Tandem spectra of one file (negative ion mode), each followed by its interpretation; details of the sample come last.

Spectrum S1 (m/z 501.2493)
strong (>30%): 181.0871 [C10H13O3-] 265.1081 [C14H17O5-]
medium (5-30%): 109.0659 [C7H9O-] 111.0452 [C6H7O2-] 113.0974 [C7H13O-] 139.0401 [C7H7O3-] 153.0558 [C8H9O3-] 179.1077 [C11H15O2-] 266.1117 319.1555 [C18H23O5- (C10H14O3 lost)]
weak (<5%): 195.0663 [C10H11O4-]
-> Ion formula probably C28H37O8-. (p = 0.83). CE 27.5.

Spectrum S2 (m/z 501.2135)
strong (>30%): 139.0402 [C7H7O3-] 209.0819 [C11H13O4-] 263.1288 [C15H19O4-]
medium (5-30%): 85.0296 [C4H5O2-] 111.0452 [C6H7O2-] 113.0973 [C7H13O-] 125.0607 [C7H9O2-] 165.0921 [C10H13O2-] 181.0871 [C10H13O3-] 193.0870 [C11H13O3-] 207.1023 [C12H15O3-] 211.0975 [C11H15O4-] 217.1236 [C14H17O2-] 219.1395 [C14H19O2-] 251.0924 [C13H15O5-] 261.1498 [C16H21O3-] 264.1330 265.1082 [C14H17O5-] 275.0925 [C15H15O5-] 289.1084 [C16H17O5-] 290.1160 [C16H18O5-•] 303.1245 [C17H19O5- (C10H14O4 lost)] 331.1188 [C18H19O6- (C9H14O3 lost)] 385.2013 [C23H29O5- (C4H4O4 lost)] 457.2245 [C26H33O7- (CO2 lost)] 501.2075
weak (<5%): 195.0671 [C10H11O4-] 237.0764 [C12H13O5-]
-> Ion formula probably C27H33O9-. (p = 0.87). CE 27.5.
Ranked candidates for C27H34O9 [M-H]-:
- Verrucarin A, CC1=CC2OC3CC4OC(=O)C=CC=CC(=O)OCCC(C)C(O)C(=O)OCC2(CC1)C4(C)C31CO1, p=18%
- none of these, p=82%

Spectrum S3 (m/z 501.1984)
strong (>30%): 59.0138 [C2H3O2-] 71.0139 [C3H3O2-] 79.9574 89.0246 [C3H5O3-] 101.0245 [C4H5O3-] 103.0403 [C4H7O3-] 109.0296 [C6H5O2-] 125.0247 [C6H5O3-] 133.0660 [C9H9O-] 163.0613 [C6H11O5-] 177.0557 [C10H9O3-] 281.0453 307.1035 [C12H19O9- (C11H14O3 lost)]
medium (5-30%): 73.0295 [C3H5O2-] 85.0297 [C4H5O2-] 97.0295 [C5H5O2-] 119.0350 [C4H7O4-] 137.0243 [C7H5O3-] 145.0504 [C6H9O4-] 181.0508 [C9H9O4-] 196.0742 [C10H12O4-•] 211.0406 [C13H7O3-] 211.0982 [C11H15O4-] 247.0812 257.0451 [C14H9O5-] 265.0516 [C16H9O4-] 299.9901 391.0805
-> The ion is C23H33O12-. (p = 1.00). CE 27.5.

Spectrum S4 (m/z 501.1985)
strong (>30%): 59.0139 [C2H3O2-] 71.0139 [C3H3O2-] 79.9574 89.0246 [C3H5O3-] 101.0245 [C4H5O3-] 103.0403 [C4H7O3-] 125.0245 [C6H5O3-] 133.0660 [C9H9O-] 163.0616 [C6H11O5-]
medium (5-30%): 69.0346 [C4H5O-] 73.0295 [C3H5O2-] 81.0346 [C5H5O-] 85.0295 [C4H5O2-] 96.9601 97.0294 [C5H5O2-] 109.0294 [C6H5O2-] 119.0351 [C4H7O4-] 137.0245 [C7H5O3-] 169.0142 [C7H5O5-] 177.0561 [C10H9O3-] 181.0505 [C9H9O4-] 196.0738 [C10H12O4-•] 211.0982 [C11H15O4-] 247.0813 257.0455 [C14H9O5-] 281.0440 299.9907 307.1034 [C12H19O9- (C11H14O3 lost)]
-> C23H33O12-; most likely C21H30O10 as [M+CH3COO]-. No structure assigned. (p = 0.92). CE 27.5.

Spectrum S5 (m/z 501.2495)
strong (>30%): 139.0402 [C7H7O3-] 181.0872 [C10H13O3-] 265.1081 [C14H17O5-]
medium (5-30%): 71.0502 [C4H7O-] 97.0296 [C5H5O2-] 111.0454 [C6H7O2-] 113.0974 [C7H13O-] 165.0557 [C9H9O3-] 193.0871 [C11H13O3-] 194.0585 197.0819 [C10H13O4-] 207.1024 [C12H15O3-] 209.0818 [C11H13O4-] 210.0535 [C10H10O5-•] 222.0535 223.0974 [C12H15O4-] 251.0928 [C13H15O5-] 277.1443 [C16H21O4-] 345.1348 [C19H21O6- (C9H16O2 lost)]
weak (<5%): 85.0295 [C4H5O2-] 195.0663 [C10H11O4-] 263.1286 [C15H19O4-] 266.1114 319.1555 [C18H23O5- (C10H14O3 lost)]
-> C28H37O8-; most likely C28H38O8 as [M-H]-. No structure assigned. (p = 0.84). CE 27.5.
Ranked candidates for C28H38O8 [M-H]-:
- jaborotetrol, CC1=C(C)C(C2OC3(O)CC4C(CC(O)C5(O)CC=CC(=O)C45C)C4CCC(O)(C2C)C43C)OC1=O, p=32%
- jaborosalactol 24, CC1C(C2OC(O)C3(C)OC23C)OC2(O)CC3C(CC4OC45CC=CC(=O)C35C)C3CCC1(O)C32C, p=6%
- CC1=C(C)C2(OC1=O)C(O)C(C)C1(O)CCC3C4CC(O)C5(O)CC=CC(=O)C5(C)C4CC2(O)C31C, p=5%
- none of these, p=57%

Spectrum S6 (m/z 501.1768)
strong (>30%): 111.0453 [C6H7O2-] 209.0820 [C11H13O4-] 221.0820 [C12H13O4-]
medium (5-30%): 95.0503 [C6H7O-] 123.0453 [C7H7O2-] 123.0818 [C8H11O-] 125.0608 [C7H9O2-] 125.0972 [C8H13O-] 135.0455 [C8H7O2-] 139.0403 [C7H7O3-] 151.0403 [C8H7O3-] 165.0920 [C10H13O2-] 169.0508 [C8H9O4-] 181.0874 [C10H13O3-] 183.0666 [C9H11O4-] 193.0871 [C11H13O3-] 195.0664 [C10H11O4-] 205.1230 [C13H17O2-] 223.0621 [C11H11O5-] 223.0980 [C12H15O4-] 225.0767 [C11H13O5-] 261.0764 [C14H13O5-] 277.1443 [C16H21O4-] 279.0877 [C14H15O6-] 291.0876 [C15H15O6-] 345.1346 [C19H21O6- (C7H8O4 lost)] 457.3362 501.1709
-> Ion formula probably C26H29O10-. (p = 0.88). CE 27.5.

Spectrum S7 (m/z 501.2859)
strong (>30%): 59.0138 [C2H3O2-] 321.1708 [C18H25O5- (C11H16O2 lost)] 457.2960 [C28H41O5- (CO2 lost)]
medium (5-30%): 83.0502 [C5H7O-] 85.0296 [C4H5O2-] 139.0402 [C7H7O3-] 181.0874 [C10H13O3-] 206.0590 207.1389 [C13H19O2-] 221.0823 [C12H13O4-] 251.0921 [C13H15O5-] 322.1738 501.2843 [C29H41O7- (precursor)]
weak (<5%): 209.0824 [C11H13O4-] 235.1341 [C14H19O3-] 249.1495 [C15H21O3-] 458.2996
-> C29H41O7-; most likely C29H42O7 as [M-H]-. No structure assigned. (p = 0.78). CE 27.5.

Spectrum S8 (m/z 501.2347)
strong (>30%): 59.0139 [C2H3O2-] 71.0139 [C3H3O2-] 89.0245 [C3H5O3-] 101.0245 [C4H5O3-] 149.0457 [C5H9O5-] 501.2373 [C24H37O11- (precursor)]
medium (5-30%): 58.0060 69.0188 69.0346 [C4H5O-] 73.0295 [C3H5O2-] 85.0295 [C4H5O2-] 99.0089 [C4H3O3-] 113.0247 [C5H5O3-] 127.0767 [C7H11O2-] 131.0352 [C5H7O4-] 137.0614 [C8H9O2-] 139.1129 [C9H15O-] 155.0714 [C8H11O3-] 173.0826 [C8H13O4-] 183.1030 [C10H15O3-] 191.0564 [C7H11O6-] 197.1181 [C11H17O3-] 225.1136 [C12H17O4-] 317.1254 [C14H21O8- (C10H16O3 lost)] 335.1354 [C14H23O9- (C10H14O2 lost)]
weak (<5%): 119.0354 [C4H7O4-] 125.0251 [C6H5O3-]
-> C24H37O11-; most likely C24H38O11 as [M-H]-. No structure assigned. (p = 0.95). CE 27.5.
Ranked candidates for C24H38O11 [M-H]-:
- 3-Oxo-alpha-ionol 9-[apiosyl-(1->6)-glucoside], CC1=CC(=O)CC(C)(C)C1C=CC(C)OC1OC(COC2OCC(O)(CO)C2O)C(O)C(O)C1O, p=9%
- CC(=O)C=CC1=C(C)CC(OC2OC(COC3OCC(O)(CO)C3O)C(O)C(O)C2O)CC1(C)C, p=9%
- none of these, p=82%

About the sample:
Species named by the depositors: Callistemon rigidus
Mass spectrometer: Q Exactive
Study: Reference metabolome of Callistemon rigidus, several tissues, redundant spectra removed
